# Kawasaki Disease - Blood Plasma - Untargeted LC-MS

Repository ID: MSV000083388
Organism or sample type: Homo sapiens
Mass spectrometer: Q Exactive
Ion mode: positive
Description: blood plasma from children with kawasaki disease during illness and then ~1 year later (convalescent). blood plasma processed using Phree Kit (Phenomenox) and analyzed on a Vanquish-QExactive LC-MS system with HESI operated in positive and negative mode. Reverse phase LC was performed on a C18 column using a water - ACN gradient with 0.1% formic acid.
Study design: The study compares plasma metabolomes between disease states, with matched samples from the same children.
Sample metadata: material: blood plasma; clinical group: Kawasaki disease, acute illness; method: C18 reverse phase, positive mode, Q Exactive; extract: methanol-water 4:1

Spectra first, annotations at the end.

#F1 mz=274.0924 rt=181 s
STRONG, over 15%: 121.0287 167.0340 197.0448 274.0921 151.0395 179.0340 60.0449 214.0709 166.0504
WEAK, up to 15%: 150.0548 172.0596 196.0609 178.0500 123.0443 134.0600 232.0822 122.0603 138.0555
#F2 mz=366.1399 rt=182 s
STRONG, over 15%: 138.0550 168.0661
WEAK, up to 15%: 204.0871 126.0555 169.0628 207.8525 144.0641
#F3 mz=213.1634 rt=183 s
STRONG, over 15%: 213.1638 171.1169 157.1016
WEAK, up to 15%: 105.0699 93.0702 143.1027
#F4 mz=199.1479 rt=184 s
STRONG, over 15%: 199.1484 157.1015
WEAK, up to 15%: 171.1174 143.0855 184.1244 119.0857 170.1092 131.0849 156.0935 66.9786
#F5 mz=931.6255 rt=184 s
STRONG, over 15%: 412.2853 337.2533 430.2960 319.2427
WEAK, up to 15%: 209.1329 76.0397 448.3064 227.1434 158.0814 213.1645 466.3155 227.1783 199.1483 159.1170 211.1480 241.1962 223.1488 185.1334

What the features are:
F1 (274.0924): C11H16NO7+; most likely C11H19NO9 as [M+H-2H2O]+. No structure assigned. Likely class: Organooxygen compounds.
Ranked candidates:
- N-acetylneuraminate, CC(=O)NC1C(O)CC(O)(C(=O)O)OC1C(O)C(O)CO as [M+H-2H2O]+, p=30%
- 5-N-Acetyl-2-deoxy-2,3-didehydro-neuraminic acid, CC(=O)NC1C(O)C=C(C(=O)O)OC1C(O)C(O)CO as [M+H-H2O]+, p=21%
- N-acetyl-2,7-anhydro-alpha-neuraminic acid, CC(=O)NC1C(O)CC2(C(=O)O)OC(C(O)CO)C1O2 as [M+H-H2O]+, p=4%
- CC(=O)NC1C2CC(O)(OC1C(O)C(O)CO)C(=O)O2 as [M+H-H2O]+, p=4%
- not listed, p=41%
Fragment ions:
- 274.0921 precursor
- 232.0822 C9H14NO6+ (loss of C2H2O)
- 214.0709 C9H12NO5+ (loss of C2H4O2)
- 197.0448 C9H9O5+ (loss of C2H7NO2)
- 196.0609 C9H10NO4+ (loss of C2H6O3)
- 179.0340 C9H7O4+ (loss of C2H9NO3)
- 178.0500 C9H8NO3+ (loss of C2H8O4)
- 167.0340 C8H7O4+
- 166.0504 C8H8NO3+
- 151.0395 C8H7O3+
- 150.0548 C8H8NO2+
- 138.0555 C7H8NO2+
- 134.0600 C8H8NO+
- 123.0443 C7H7O2+
- 122.0603 C7H8NO+
- 121.0287 C7H5O2+
- 60.0449 C2H6NO+
F2 (366.1399): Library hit: Gal.beta.1-4GlcNAc; C14H25NO11; [M+H-H2O]+; CC(=O)NC1C(O)OC(CO)C(OC2OC(CO)C(O)C(O)C2O)C1O. Isomers are not excluded.
Fragment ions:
- 204.0871 C8H14NO5+
- 168.0661 C8H10NO3+
- 138.0550 C7H8NO2+
- 126.0555 C6H8NO2+
F3 (213.1634): Composition C16H21+; not identified further.
Fragment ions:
- 213.1638 precursor
- 171.1169 C13H15+ (loss of C3H6)
- 157.1016 C12H13+ (loss of C4H8)
- 105.0699 C8H9+
- 93.0702 C7H9+
F4 (199.1479): Composition C15H19+; not identified further.
Fragment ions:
- 199.1484 precursor
- 184.1244 C14H16+•
- 171.1174 C13H15+ (loss of C2H4)
- 170.1092 C13H14+•
- 157.1015 C12H13+ (loss of C3H6)
- 143.0855 C11H11+ (loss of C4H8)
- 131.0849 C10H11+ (loss of C5H8)
- 119.0857 C9H11+ (loss of C6H8)
F5 (931.6255): Composition C52H87N2O12+; not identified further.
Ranked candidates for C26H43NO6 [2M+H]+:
- glycocholic acid, CC(CCC(=O)NCC(=O)O)C1CCC2C3C(O)CC4CC(O)CCC4(C)C3CC(O)C12C, p=30%
- CC(CCC(=O)NCC(=O)O)C1CCC2C3(O)CCC4CC(O)CCC4(C)C3CC(O)C12C, p=8%
- glycohyocholic acid, CC(CCC(=O)NCC(=O)O)C1CCC2C3C(O)C(O)C4CC(O)CCC4(C)C3CCC12C, p=5%
- not listed, p=57%
Fragment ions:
- 466.3155 C26H44NO6+
- 448.3064 C26H42NO5+
- 430.2960 C26H40NO4+
- 412.2853 C26H38NO3+
- 337.2533 C24H33O+
- 319.2427 C24H31+
- 227.1434 C16H19O+
- 213.1645 C16H21+
- 211.1480 C16H19+
- 209.1329 C16H17+
- 199.1483 C15H19+
- 159.1170 C12H15+
- 158.0814 C7H12NO3+
- 76.0397 C2H6NO2+
